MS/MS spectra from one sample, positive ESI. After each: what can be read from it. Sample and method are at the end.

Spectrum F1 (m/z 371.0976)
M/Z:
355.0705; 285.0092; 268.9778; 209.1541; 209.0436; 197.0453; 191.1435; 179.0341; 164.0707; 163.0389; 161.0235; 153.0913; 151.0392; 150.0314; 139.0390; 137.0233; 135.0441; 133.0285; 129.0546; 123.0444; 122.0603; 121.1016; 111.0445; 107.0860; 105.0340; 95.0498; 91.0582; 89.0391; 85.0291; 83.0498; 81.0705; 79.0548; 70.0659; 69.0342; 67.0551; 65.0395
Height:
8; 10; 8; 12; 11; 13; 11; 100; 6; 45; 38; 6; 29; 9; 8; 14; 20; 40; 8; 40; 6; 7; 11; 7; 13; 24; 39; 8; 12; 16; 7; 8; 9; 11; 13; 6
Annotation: Likely formula C16H18O10 ([M+H]+, ion C16H19O10+). Collision energy 27.5.
Peak assignments: 197.0453 = C9H9O5+; 179.0341 = C9H7O4+; 163.0389 = C9H7O3+; 161.0235 = C9H5O3+; 153.0913 = C9H13O2+; 151.0392 = C8H7O3+; 139.0390 = C7H7O3+; 137.0233 = C7H5O3+; 135.0441 = C8H7O2+; 133.0285 = C8H5O2+; 129.0546 = C6H9O3+; 123.0444 = C7H7O2+; 121.1016 = C9H13+; 111.0445 = C6H7O2+; 107.0860 = C8H11+; 105.0340 = C7H5O+; 95.0498 = C6H7O+; 89.0391 = C7H5+; 85.0291 = C4H5O2+; 83.0498 = C5H7O+; 81.0705 = C6H9+; 79.0548 = C6H7+; 69.0342 = C4H5O+; 67.0551 = C5H7+; 65.0395 = C5H5+

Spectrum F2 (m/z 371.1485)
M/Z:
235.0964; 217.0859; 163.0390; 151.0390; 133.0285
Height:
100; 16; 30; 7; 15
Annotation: Ion formula probably C21H23O6+. Collision energy 27.5.
Peak assignments: 235.0964 = C13H15O4+; 217.0859 = C13H13O3+; 163.0390 = C9H7O3+; 151.0390 = C8H7O3+; 133.0285 = C8H5O2+

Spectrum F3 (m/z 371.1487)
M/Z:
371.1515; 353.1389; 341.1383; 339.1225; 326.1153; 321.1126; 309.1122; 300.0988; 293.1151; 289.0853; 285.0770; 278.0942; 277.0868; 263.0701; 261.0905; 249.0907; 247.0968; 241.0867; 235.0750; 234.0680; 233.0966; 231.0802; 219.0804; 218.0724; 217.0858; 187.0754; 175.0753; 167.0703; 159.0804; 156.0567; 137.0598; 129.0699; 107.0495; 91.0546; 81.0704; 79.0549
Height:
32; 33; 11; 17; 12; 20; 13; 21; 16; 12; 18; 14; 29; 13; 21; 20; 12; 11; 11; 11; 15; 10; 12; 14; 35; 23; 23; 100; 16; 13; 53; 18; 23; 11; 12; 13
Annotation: Ion formula C21H23O6+; adduct and structure open. Collision energy 27.5.
Peak assignments: 371.1515 = C21H23O6+ precursor; 353.1389 = C21H21O5+; 341.1383 = C20H21O5+; 339.1225 = C20H19O5+; 326.1153 = C19H18O5+•; 321.1126 = C20H17O4+; 309.1122 = C19H17O4+; 300.0988 = C17H16O5+•; 285.0770 = C16H13O5+; 278.0942 = C18H14O3+•; 277.0868 = C18H13O3+; 261.0905 = C18H13O2+; 249.0907 = C17H13O2+; 247.0968 = C14H15O4+; 241.0867 = C15H13O3+; 235.0750 = C16H11O2+; 234.0680 = C16H10O2+•; 233.0966 = C17H13O+; 219.0804 = C16H11O+; 218.0724 = C16H10O+•; 217.0858 = C13H13O3+; 187.0754 = C12H11O2+; 175.0753 = C11H11O2+; 167.0703 = C9H11O3+; 159.0804 = C11H11O+; 156.0567 = C11H8O+•; 137.0598 = C8H9O2+; 129.0699 = C10H9+; 107.0495 = C7H7O+; 91.0546 = C7H7+; 81.0704 = C6H9+; 79.0549 = C6H7+

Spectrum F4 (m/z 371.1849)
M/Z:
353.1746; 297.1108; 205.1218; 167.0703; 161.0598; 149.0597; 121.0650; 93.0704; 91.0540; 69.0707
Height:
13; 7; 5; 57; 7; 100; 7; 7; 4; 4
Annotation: Ion formula C22H27O5+; adduct and structure open. Collision energy 27.5.
Peak assignments: 353.1746 = C22H25O4+; 205.1218 = C13H17O2+; 167.0703 = C9H11O3+; 161.0598 = C10H9O2+; 149.0597 = C9H9O2+; 121.0650 = C8H9O+; 93.0704 = C7H9+; 91.0540 = C7H7+; 69.0707 = C5H9+

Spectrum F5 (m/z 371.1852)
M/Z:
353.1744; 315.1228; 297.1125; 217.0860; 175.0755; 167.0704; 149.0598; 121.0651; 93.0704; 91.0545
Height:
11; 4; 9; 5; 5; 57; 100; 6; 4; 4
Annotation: Ion formula C22H27O5+; adduct and structure open. Collision energy 27.5.
Peak assignments: 353.1744 = C22H25O4+; 315.1228 = C18H19O5+; 297.1125 = C18H17O4+; 217.0860 = C13H13O3+; 175.0755 = C11H11O2+; 167.0704 = C9H11O3+; 149.0598 = C9H9O2+; 121.0651 = C8H9O+; 93.0704 = C7H9+; 91.0545 = C7H7+

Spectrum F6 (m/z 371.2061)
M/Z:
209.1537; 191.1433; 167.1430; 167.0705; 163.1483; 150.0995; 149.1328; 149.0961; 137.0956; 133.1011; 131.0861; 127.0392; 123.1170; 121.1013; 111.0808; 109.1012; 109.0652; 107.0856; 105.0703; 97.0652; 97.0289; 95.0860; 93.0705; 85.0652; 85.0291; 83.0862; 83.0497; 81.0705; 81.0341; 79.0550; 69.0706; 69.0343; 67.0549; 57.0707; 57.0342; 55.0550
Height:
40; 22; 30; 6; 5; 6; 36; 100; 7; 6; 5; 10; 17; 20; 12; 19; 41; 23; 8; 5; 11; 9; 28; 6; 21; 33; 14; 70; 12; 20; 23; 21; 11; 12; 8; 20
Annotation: Ion formula C19H31O7+; adduct and structure open. Collision energy 27.5.
Peak assignments: 209.1537 = C13H21O2+; 191.1433 = C13H19O+; 167.1430 = C11H19O+; 167.0705 = C9H11O3+; 163.1483 = C12H19+; 149.1328 = C11H17+; 149.0961 = C10H13O+; 137.0956 = C9H13O+; 133.1011 = C10H13+; 131.0861 = C10H11+; 127.0392 = C6H7O3+; 123.1170 = C9H15+; 121.1013 = C9H13+; 111.0808 = C7H11O+; 109.1012 = C8H13+; 109.0652 = C7H9O+; 107.0856 = C8H11+; 105.0703 = C8H9+; 97.0652 = C6H9O+; 97.0289 = C5H5O2+; 95.0860 = C7H11+; 93.0705 = C7H9+; 85.0652 = C5H9O+; 85.0291 = C4H5O2+; 83.0862 = C6H11+; 83.0497 = C5H7O+; 81.0705 = C6H9+; 81.0341 = C5H5O+; 79.0550 = C6H7+; 69.0706 = C5H9+; 69.0343 = C4H5O+; 67.0549 = C5H7+; 57.0707 = C4H9+; 57.0342 = C3H5O+; 55.0550 = C4H7+

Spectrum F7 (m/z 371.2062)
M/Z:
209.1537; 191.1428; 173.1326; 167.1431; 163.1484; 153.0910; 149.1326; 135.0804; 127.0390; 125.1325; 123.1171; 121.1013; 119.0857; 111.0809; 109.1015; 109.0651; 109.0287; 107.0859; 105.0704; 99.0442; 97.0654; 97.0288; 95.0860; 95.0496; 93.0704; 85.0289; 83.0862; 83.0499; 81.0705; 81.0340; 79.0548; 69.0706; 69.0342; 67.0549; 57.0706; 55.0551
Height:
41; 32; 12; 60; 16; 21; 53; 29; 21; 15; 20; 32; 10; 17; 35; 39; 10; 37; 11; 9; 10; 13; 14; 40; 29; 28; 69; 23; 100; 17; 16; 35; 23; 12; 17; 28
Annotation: Ion formula C19H31O7+; adduct and structure open. Collision energy 27.5.
Peak assignments: 209.1537 = C13H21O2+; 191.1428 = C13H19O+; 173.1326 = C13H17+; 167.1431 = C11H19O+; 163.1484 = C12H19+; 153.0910 = C9H13O2+; 149.1326 = C11H17+; 135.0804 = C9H11O+; 127.0390 = C6H7O3+; 125.1325 = C9H17+; 123.1171 = C9H15+; 121.1013 = C9H13+; 119.0857 = C9H11+; 111.0809 = C7H11O+; 109.1015 = C8H13+; 109.0651 = C7H9O+; 109.0287 = C6H5O2+; 107.0859 = C8H11+; 105.0704 = C8H9+; 99.0442 = C5H7O2+; 97.0654 = C6H9O+; 97.0288 = C5H5O2+; 95.0860 = C7H11+; 95.0496 = C6H7O+; 93.0704 = C7H9+; 85.0289 = C4H5O2+; 83.0862 = C6H11+; 83.0499 = C5H7O+; 81.0705 = C6H9+; 81.0340 = C5H5O+; 79.0548 = C6H7+; 69.0706 = C5H9+; 69.0342 = C4H5O+; 67.0549 = C5H7+; 57.0706 = C4H9+; 55.0551 = C4H7+

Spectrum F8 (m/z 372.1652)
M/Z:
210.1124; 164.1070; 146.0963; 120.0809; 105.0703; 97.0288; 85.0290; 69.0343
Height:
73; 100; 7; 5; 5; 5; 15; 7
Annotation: Likely formula C17H25NO8 ([M+H]+, ion C17H26NO8+). Likely class: Carboxylic acids and derivatives. Collision energy 27.5.
Chance of each structure for C17H25NO8 [M+H]+: O=C(O)C(Cc1ccccc1)NCCOC1OC(CO)C(O)C(O)C1O (in silico), p=21%; none of these, p=79%
Peak assignments: 210.1124 = C11H16NO3+; 164.1070 = C10H14NO+; 146.0963 = C10H12N+; 120.0809 = C8H10N+; 105.0703 = C8H9+; 97.0288 = C5H5O2+; 85.0290 = C4H5O2+; 69.0343 = C4H5O+

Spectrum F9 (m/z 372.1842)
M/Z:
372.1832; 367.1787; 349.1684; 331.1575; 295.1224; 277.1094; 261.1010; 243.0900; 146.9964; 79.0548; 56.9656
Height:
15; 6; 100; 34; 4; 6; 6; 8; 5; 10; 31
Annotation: Unknown. Collision energy 27.5.

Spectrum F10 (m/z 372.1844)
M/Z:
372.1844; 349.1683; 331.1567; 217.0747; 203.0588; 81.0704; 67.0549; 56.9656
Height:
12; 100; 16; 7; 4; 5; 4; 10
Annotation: Unknown. Collision energy 27.5.

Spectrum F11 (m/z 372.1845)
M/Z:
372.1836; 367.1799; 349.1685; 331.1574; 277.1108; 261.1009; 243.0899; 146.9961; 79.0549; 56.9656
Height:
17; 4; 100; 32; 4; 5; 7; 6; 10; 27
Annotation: Unknown. Collision energy 27.5.

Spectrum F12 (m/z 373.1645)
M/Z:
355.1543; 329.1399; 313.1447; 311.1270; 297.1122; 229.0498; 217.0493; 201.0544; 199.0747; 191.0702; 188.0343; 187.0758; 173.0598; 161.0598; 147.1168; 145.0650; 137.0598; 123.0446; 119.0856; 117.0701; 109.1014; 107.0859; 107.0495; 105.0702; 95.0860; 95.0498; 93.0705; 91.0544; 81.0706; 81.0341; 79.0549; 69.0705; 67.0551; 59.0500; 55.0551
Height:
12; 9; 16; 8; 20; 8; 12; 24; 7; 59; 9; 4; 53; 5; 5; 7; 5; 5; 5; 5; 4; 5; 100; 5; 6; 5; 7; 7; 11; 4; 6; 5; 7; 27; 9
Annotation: Ion formula probably C21H25O6+. Collision energy 27.5.
Peak assignments: 355.1543 = C21H23O5+; 313.1447 = C19H21O4+; 297.1122 = C18H17O4+; 229.0498 = C13H9O4+; 217.0493 = C12H9O4+; 201.0544 = C12H9O3+; 199.0747 = C13H11O2+; 191.0702 = C11H11O3+; 187.0758 = C12H11O2+; 173.0598 = C11H9O2+; 161.0598 = C10H9O2+; 147.1168 = C11H15+; 145.0650 = C10H9O+; 137.0598 = C8H9O2+; 123.0446 = C7H7O2+; 119.0856 = C9H11+; 117.0701 = C9H9+; 109.1014 = C8H13+; 107.0859 = C8H11+; 107.0495 = C7H7O+; 105.0702 = C8H9+; 95.0860 = C7H11+; 95.0498 = C6H7O+; 93.0705 = C7H9+; 91.0544 = C7H7+; 81.0706 = C6H9+; 81.0341 = C5H5O+; 79.0549 = C6H7+; 69.0705 = C5H9+; 67.0551 = C5H7+; 59.0500 = C3H7O+; 55.0551 = C4H7+

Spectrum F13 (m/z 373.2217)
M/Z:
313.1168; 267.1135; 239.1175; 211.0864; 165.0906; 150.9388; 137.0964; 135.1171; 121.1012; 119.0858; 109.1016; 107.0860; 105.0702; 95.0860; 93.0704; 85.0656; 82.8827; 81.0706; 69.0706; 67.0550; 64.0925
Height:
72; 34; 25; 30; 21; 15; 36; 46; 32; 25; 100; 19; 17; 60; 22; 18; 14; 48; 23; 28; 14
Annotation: Ion formula C19H33O7+; adduct and structure open. Collision energy 27.5.
Peak assignments: 165.0906 = C10H13O2+; 137.0964 = C9H13O+; 135.1171 = C10H15+; 121.1012 = C9H13+; 119.0858 = C9H11+; 109.1016 = C8H13+; 107.0860 = C8H11+; 105.0702 = C8H9+; 95.0860 = C7H11+; 93.0704 = C7H9+; 85.0656 = C5H9O+; 81.0706 = C6H9+; 69.0706 = C5H9+; 67.0550 = C5H7+

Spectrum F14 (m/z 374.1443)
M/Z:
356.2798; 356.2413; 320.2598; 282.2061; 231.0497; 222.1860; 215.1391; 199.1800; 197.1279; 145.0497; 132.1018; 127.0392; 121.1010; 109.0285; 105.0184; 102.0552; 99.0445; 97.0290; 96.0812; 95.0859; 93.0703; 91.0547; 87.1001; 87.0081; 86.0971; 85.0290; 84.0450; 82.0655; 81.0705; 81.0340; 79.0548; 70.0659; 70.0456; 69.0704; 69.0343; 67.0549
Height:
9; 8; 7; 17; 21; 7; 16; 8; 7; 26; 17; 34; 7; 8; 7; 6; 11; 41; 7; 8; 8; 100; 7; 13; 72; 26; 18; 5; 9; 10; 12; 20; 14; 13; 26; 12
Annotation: Ion formula C16H24NO9+; adduct and structure open. Likely class: Organooxygen compounds. Collision energy 27.5.
Peak assignments: 231.0497 = C9H11O7+; 145.0497 = C6H9O4+; 127.0392 = C6H7O3+; 121.1010 = C9H13+; 109.0285 = C6H5O2+; 105.0184 = C3H5O4+; 99.0445 = C5H7O2+; 97.0290 = C5H5O2+; 95.0859 = C7H11+; 93.0703 = C7H9+; 91.0547 = C7H7+; 87.0081 = C3H3O3+; 85.0290 = C4H5O2+; 81.0705 = C6H9+; 81.0340 = C5H5O+; 79.0548 = C6H7+; 69.0704 = C5H9+; 69.0343 = C4H5O+; 67.0549 = C5H7+

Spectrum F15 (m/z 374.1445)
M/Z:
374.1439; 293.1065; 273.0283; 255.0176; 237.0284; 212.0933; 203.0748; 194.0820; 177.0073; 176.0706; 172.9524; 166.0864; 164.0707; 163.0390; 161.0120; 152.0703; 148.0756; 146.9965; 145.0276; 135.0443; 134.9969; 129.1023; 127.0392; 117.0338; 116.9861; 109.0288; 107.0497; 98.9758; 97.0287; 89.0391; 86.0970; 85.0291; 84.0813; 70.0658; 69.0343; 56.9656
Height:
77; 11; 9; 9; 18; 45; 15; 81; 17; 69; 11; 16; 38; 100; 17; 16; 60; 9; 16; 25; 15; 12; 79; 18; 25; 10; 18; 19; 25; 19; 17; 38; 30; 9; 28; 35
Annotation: Ion formula probably C16H24NO9+. Collision energy 27.5.
Peak assignments: 374.1439 = C16H24NO9+ precursor; 194.0820 = C10H12NO3+; 176.0706 = C10H10NO2+; 166.0864 = C9H12NO2+; 164.0707 = C9H10NO2+; 163.0390 = C9H7O3+; 152.0703 = C8H10NO2+; 148.0756 = C9H10NO+; 145.0276 = C9H5O2+; 135.0443 = C8H7O2+; 127.0392 = C6H7O3+; 117.0338 = C8H5O+; 109.0288 = C6H5O2+; 107.0497 = C7H7O+; 97.0287 = C5H5O2+; 89.0391 = C7H5+; 86.0970 = C5H12N+; 85.0291 = C4H5O2+; 84.0813 = C5H10N+; 70.0658 = C4H8N+; 69.0343 = C4H5O+

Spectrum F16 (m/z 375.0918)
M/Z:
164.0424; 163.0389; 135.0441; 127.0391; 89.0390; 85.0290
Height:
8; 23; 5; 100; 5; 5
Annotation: Likely formula C15H18O11 ([M+H]+, ion C15H19O11+). Collision energy 27.5.
Chance of each structure for C15H18O11 [M+H]+: Cc1occc(=O)c1OC1OC(COC(=O)CC(=O)O)C(O)C(O)C1O (in silico), p=20%; none of these, p=80%
Peak assignments: 163.0389 = C9H7O3+; 135.0441 = C8H7O2+; 127.0391 = C6H7O3+; 89.0390 = C7H5+; 85.0290 = C4H5O2+

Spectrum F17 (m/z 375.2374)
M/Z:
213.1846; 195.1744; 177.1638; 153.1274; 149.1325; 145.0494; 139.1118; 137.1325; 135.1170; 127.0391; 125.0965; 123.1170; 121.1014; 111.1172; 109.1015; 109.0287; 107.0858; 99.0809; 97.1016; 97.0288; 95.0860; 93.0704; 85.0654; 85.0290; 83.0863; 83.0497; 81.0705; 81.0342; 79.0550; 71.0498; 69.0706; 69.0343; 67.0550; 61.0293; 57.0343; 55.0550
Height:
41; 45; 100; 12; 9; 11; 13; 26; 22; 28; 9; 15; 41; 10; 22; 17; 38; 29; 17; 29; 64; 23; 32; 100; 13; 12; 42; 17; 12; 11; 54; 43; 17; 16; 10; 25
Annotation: Ion formula C19H35O7+; adduct and structure open. Collision energy 27.5.
Peak assignments: 213.1846 = C13H25O2+; 195.1744 = C13H23O+; 177.1638 = C13H21+; 153.1274 = C10H17O+; 149.1325 = C11H17+; 145.0494 = C6H9O4+; 139.1118 = C9H15O+; 137.1325 = C10H17+; 135.1170 = C10H15+; 127.0391 = C6H7O3+; 125.0965 = C8H13O+; 123.1170 = C9H15+; 121.1014 = C9H13+; 111.1172 = C8H15+; 109.1015 = C8H13+; 109.0287 = C6H5O2+; 107.0858 = C8H11+; 99.0809 = C6H11O+; 97.1016 = C7H13+; 97.0288 = C5H5O2+; 95.0860 = C7H11+; 93.0704 = C7H9+; 85.0654 = C5H9O+; 85.0290 = C4H5O2+; 83.0863 = C6H11+; 83.0497 = C5H7O+; 81.0705 = C6H9+; 81.0342 = C5H5O+; 79.0550 = C6H7+; 71.0498 = C4H7O+; 69.0706 = C5H9+; 69.0343 = C4H5O+; 67.0550 = C5H7+; 61.0293 = C2H5O2+; 57.0343 = C3H5O+; 55.0550 = C4H7+

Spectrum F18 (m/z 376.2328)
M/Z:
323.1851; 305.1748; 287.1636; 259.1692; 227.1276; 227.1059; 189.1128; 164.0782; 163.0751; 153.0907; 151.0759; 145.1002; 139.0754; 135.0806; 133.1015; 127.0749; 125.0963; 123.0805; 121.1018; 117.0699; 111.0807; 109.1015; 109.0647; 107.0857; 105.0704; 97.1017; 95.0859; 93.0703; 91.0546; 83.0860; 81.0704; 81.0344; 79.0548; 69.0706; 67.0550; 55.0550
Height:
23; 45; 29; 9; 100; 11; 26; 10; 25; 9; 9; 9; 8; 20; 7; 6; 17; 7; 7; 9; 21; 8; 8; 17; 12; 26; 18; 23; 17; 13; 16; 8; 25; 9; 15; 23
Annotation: Likely formula C18H30O7 ([M+NH4]+, ion C18H34NO7+). Collision energy 27.5.
Peak assignments: 323.1851 = C18H27O5+; 305.1748 = C18H25O4+; 259.1692 = C17H23O2+; 227.1276 = C12H19O4+; 189.1128 = C9H17O4+; 163.0751 = C10H11O2+; 153.0907 = C9H13O2+; 151.0759 = C9H11O2+; 139.0754 = C8H11O2+; 135.0806 = C9H11O+; 133.1015 = C10H13+; 127.0749 = C7H11O2+; 125.0963 = C8H13O+; 123.0805 = C8H11O+; 121.1018 = C9H13+; 117.0699 = C9H9+; 111.0807 = C7H11O+; 109.1015 = C8H13+; 109.0647 = C7H9O+; 107.0857 = C8H11+; 105.0704 = C8H9+; 97.1017 = C7H13+; 95.0859 = C7H11+; 93.0703 = C7H9+; 91.0546 = C7H7+; 83.0860 = C6H11+; 81.0704 = C6H9+; 81.0344 = C5H5O+; 79.0548 = C6H7+; 69.0706 = C5H9+; 67.0550 = C5H7+; 55.0550 = C4H7+

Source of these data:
Study organism: Morus alba
Mass spectrometer: Q Exactive
Title: Reference metabolome of Morus alba, several tissues, redundant spectra removed
